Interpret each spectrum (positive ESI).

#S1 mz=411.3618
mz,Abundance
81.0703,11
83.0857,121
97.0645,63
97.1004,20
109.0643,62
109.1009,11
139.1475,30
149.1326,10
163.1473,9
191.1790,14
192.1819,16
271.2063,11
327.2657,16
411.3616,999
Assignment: Likely formula C29H46O ([M+H]+, ion C29H47O+). Confidence 0.96. Retention time: 17.7 min.
Peak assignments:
- m/z 411.3616 C29H47O+ (precursor)
- m/z 327.2657 C23H35O+ (loss of C6H12)
- m/z 191.1790 C14H23+
- m/z 163.1473 C12H19+
- m/z 139.1475 C10H19+
- m/z 109.1009 C8H13+
- m/z 109.0643 C7H9O+
- m/z 97.1004 C7H13+
- m/z 97.0645 C6H9O+
- m/z 83.0857 C6H11+
- m/z 81.0703 C6H9+
Ranked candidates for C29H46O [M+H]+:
- 0.49 Stigmasta-4,22-dien-3-one, CCC(C=CC(C)C1CCC2C3CCC4=CC(=O)CCC4(C)C3CCC12C)C(C)C
- 0.04 C=C(C)C(C)(C)CCC(C)C1CCC2C3CCC4=CC(=O)CCC4(C)C3CCC12C
- 0.04 CCC(=CCC(C)C)C(C)C1CCC2C3CCC4=CC(=O)CCC4(C)C3CCC12C
- 0.43 not listed

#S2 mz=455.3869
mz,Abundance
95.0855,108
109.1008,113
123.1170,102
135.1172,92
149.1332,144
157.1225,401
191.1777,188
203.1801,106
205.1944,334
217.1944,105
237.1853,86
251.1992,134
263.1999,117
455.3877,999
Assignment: Composition C31H51O2+; not identified further. Confidence 1.00. Retention time: 16.1 min.
Peak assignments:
- m/z 455.3877 C31H51O2+ (precursor)
- m/z 263.1999 C17H27O2+
- m/z 251.1992 C16H27O2+
- m/z 217.1944 C16H25+
- m/z 205.1944 C15H25+
- m/z 191.1777 C14H23+
- m/z 157.1225 C9H17O2+
- m/z 109.1008 C8H13+
- m/z 95.0855 C7H11+

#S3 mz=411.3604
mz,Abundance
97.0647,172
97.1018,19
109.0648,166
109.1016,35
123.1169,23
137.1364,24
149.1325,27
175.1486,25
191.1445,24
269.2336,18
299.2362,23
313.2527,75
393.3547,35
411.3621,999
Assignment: Likely formula C29H46O ([M+H]+, ion C29H47O+). Likely class: Steroids and steroid derivatives. Confidence 0.94. Retention time: 17.1 min.
Peak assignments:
- m/z 411.3621 C29H47O+ (precursor)
- m/z 313.2527 C22H33O+ (loss of C7H14)
- m/z 299.2362 C21H31O+
- m/z 109.1016 C8H13+
- m/z 109.0648 C7H9O+
- m/z 97.0647 C6H9O+
Ranked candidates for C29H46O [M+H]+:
- 0.21 Stigmasta-4,22-dien-3-one, CCC(C=CC(C)C1CCC2C3CCC4=CC(=O)CCC4(C)C3CCC12C)C(C)C
- 0.03 C=C(CCC(C)C1CCC2C3CCC4=CC(=O)CCC4(C)C3CCC12C)C(C)CC
- 0.76 not listed

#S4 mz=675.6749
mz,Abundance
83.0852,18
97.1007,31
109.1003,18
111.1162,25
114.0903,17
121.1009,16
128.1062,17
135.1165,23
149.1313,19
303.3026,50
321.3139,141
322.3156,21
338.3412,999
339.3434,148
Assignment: Composition C44H87N2O2+; not identified further. Likely class: Fatty Acyls. Confidence 0.99. Retention time: 14.2 min.
Peak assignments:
- m/z 338.3412 C22H44NO+
- m/z 321.3139 C22H41O+
- m/z 303.3026 C22H39+

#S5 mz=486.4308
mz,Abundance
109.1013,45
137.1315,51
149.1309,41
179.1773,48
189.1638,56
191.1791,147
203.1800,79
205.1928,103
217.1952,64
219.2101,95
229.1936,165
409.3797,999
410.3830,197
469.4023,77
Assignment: Likely formula C32H52O2 ([M+NH4]+, ion C32H56NO2+). Confidence 0.93. Retention time: 19.3 min.
Peak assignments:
- m/z 469.4023 C32H53O2+ (loss of NH3)
- m/z 409.3797 C30H49+ (loss of C2H7NO2)
- m/z 229.1936 C17H25+
- m/z 219.2101 C16H27+
- m/z 217.1952 C16H25+
- m/z 191.1791 C14H23+
- m/z 189.1638 C14H21+
- m/z 137.1315 C10H17+
- m/z 109.1013 C8H13+
Ranked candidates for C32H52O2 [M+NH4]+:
- 0.19 lupeol acetate, C=C(C)C1CCC2(C)CCC3(C)C(CCC4C5(C)CCC(OC(C)=O)C(C)(C)C5CCC43C)C12
- 0.12 taraxasterol acetate, C=C1CCC2(C)CCC3(C)C(CCC4C5(C)CCC(OC(C)=O)C(C)(C)C5CCC43C)C2C1C
- 0.09 Germanicol acetate, CC(=O)OC1CCC2(C)C(CCC3(C)C2CCC2C4=CC(C)(C)CCC4(C)CCC23C)C1(C)C
- 0.60 not listed

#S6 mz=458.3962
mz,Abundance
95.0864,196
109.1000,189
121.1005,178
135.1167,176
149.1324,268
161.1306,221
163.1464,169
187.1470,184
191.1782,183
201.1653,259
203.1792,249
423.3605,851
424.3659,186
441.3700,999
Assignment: Likely formula C30H48O2 ([M+NH4]+, ion C30H52NO2+). Confidence 0.96. Retention time: 14.7 min.
Peak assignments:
- m/z 441.3700 C30H49O2+ (loss of NH3)
- m/z 423.3605 C30H47O+ (loss of H2O + NH3)
- m/z 203.1792 C15H23+
- m/z 191.1782 C14H23+
- m/z 187.1470 C14H19+
- m/z 109.1000 C8H13+

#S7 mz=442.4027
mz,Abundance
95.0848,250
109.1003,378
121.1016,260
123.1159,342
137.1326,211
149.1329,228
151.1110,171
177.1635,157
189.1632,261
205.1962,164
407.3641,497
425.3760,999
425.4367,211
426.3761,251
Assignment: Likely formula C30H48O ([M+NH4]+, ion C30H52NO+). Confidence 0.96. Retention time: 17.6 min.
Peak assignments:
- m/z 425.3760 C30H49O+ (loss of NH3)
- m/z 407.3641 C30H47+ (loss of H2O + NH3)
- m/z 189.1632 C14H21+
- m/z 177.1635 C13H21+
- m/z 151.1110 C10H15O+
- m/z 137.1326 C10H17+
- m/z 109.1003 C8H13+
- m/z 95.0848 C7H11+

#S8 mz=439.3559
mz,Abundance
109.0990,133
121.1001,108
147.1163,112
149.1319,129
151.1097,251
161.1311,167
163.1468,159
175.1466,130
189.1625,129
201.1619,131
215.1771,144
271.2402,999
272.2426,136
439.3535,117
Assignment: Composition C30H47O2+; not identified further. Confidence 1.00. Retention time: 19.4 min.
Peak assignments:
- m/z 439.3535 C30H47O2+ (precursor)
- m/z 271.2402 C20H31+
- m/z 189.1625 C14H21+
- m/z 163.1468 C12H19+

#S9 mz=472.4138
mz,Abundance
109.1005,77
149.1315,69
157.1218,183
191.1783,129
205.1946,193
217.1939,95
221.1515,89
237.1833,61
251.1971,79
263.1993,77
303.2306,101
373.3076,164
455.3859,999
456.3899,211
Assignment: Tentative composition C31H54NO2+. Confidence 0.52. Retention time: 18.9 min.
Peak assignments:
- m/z 455.3859 C31H51O2+ (loss of NH3)
- m/z 373.3076 C25H41O2+ (loss of C6H13N)
- m/z 303.2306 C20H31O2+
- m/z 263.1993 C17H27O2+
- m/z 237.1833 C15H25O2+
- m/z 217.1939 C16H25+
- m/z 205.1946 C15H25+
- m/z 191.1783 C14H23+
- m/z 157.1218 C9H17O2+
- m/z 109.1005 C8H13+

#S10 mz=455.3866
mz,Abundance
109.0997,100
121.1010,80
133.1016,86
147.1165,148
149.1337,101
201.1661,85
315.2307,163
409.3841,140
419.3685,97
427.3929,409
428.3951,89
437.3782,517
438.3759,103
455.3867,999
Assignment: Composition C31H51O2+; not identified further. Confidence 0.91. Retention time: 15.0 min.
Peak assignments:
- m/z 455.3867 C31H51O2+ (precursor)
- m/z 437.3782 C31H49O+ (loss of H2O)
- m/z 427.3929 C30H51O+ (loss of CO)
- m/z 315.2307 C21H31O2+

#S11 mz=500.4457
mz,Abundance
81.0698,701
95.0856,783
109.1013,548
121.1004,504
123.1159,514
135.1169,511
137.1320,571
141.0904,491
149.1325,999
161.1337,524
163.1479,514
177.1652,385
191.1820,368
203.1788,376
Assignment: Composition C33H58NO2+; not identified further. Confidence 0.94. Retention time: 16.8 min.
Peak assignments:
- m/z 203.1788 C15H23+
- m/z 163.1479 C12H19+
- m/z 141.0904 C8H13O2+
- m/z 137.1320 C10H17+
- m/z 109.1013 C8H13+
- m/z 95.0856 C7H11+
- m/z 81.0698 C6H9+

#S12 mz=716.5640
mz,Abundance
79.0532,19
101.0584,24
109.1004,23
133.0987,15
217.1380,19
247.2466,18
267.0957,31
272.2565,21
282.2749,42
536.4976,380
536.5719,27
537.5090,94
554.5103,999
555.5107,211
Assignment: [M+H-H2O]+ of HexCer 34:0;O4, C40H79NO10. Confidence 0.95. Retention time: 15.3 min.
Peak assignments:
- m/z 554.5103 C34H68NO4+

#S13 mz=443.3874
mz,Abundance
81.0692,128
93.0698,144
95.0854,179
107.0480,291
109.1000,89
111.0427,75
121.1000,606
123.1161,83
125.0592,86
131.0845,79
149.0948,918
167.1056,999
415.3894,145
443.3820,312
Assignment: Composition C30H51O2+; not identified further. Confidence 0.99. Retention time: 18.8 min.
Peak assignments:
- m/z 443.3820 C30H51O2+ (precursor)
- m/z 167.1056 C10H15O2+
- m/z 149.0948 C10H13O+
- m/z 131.0845 C10H11+
- m/z 125.0592 C7H9O2+
- m/z 111.0427 C6H7O2+
- m/z 109.1000 C8H13+
- m/z 107.0480 C7H7O+
- m/z 95.0854 C7H11+
- m/z 93.0698 C7H9+
- m/z 81.0692 C6H9+

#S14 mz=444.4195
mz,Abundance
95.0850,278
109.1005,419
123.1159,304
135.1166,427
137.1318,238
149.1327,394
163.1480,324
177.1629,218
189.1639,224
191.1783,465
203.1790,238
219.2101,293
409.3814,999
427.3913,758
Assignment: Likely formula C30H50O ([M+NH4]+, ion C30H54NO+). Confidence 0.72. Retention time: 16.8 min.
Peak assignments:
- m/z 427.3913 C30H51O+ (loss of NH3)
- m/z 409.3814 C30H49+ (loss of H2O + NH3)
- m/z 219.2101 C16H27+
- m/z 203.1790 C15H23+
- m/z 191.1783 C14H23+
- m/z 189.1639 C14H21+
- m/z 177.1629 C13H21+
- m/z 163.1480 C12H19+
- m/z 137.1318 C10H17+
- m/z 109.1005 C8H13+
- m/z 95.0850 C7H11+
Ranked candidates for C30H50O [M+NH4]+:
- 0.21 beta-amyrin, CC1(C)CCC2(C)CCC3(C)C(=CCC4C5(C)CCC(O)C(C)(C)C5CCC43C)C2C1
- 0.04 CC(C)C1=C2CCC3(C)C(CCC4C5(C)CCC(O)C(C)(C)C5CCC43C)C2(C)CC1
- 0.75 not listed

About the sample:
Source given for the study: eudicotyledons
Acquired on: Maxis II q-TOF
Preparation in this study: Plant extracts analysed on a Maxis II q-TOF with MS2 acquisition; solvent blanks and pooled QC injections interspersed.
Study: Various plant parts
Keywords: Euphorbia, LC-MS
